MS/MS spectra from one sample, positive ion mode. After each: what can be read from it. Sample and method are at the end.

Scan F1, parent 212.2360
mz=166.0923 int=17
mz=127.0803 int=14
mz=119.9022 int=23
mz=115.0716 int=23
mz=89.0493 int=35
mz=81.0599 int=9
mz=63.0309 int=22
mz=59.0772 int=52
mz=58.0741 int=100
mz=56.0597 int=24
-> Not annotated. RT = 2.6 min

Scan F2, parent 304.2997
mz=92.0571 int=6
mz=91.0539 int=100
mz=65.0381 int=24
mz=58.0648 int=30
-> Benzododecinium, CCCCCCCCCCCC[N+](C)(C)Cc1ccccc1 or a close isomer (C21H38N, [M]+). Likely class: Benzene and substituted derivatives. RT = 2.6 min.
Chance of each structure for C21H38N [M]+: Benzododecinium, CCCCCCCCCCCC[N+](C)(C)Cc1ccccc1 90%; something else 10%
Fragment ions: 58.0648 = C3H8N+; 65.0381 = C5H5+; 91.0539 = C7H7+

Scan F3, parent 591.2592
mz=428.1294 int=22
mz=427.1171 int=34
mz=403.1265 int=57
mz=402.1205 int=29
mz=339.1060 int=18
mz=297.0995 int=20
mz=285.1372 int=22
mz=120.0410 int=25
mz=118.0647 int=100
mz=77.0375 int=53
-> Not annotated. RT = 2.6 min

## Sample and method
Organism or sample type: Antarctic bacteria
MS platform: Agilent QTOF
Medium: YES
Study: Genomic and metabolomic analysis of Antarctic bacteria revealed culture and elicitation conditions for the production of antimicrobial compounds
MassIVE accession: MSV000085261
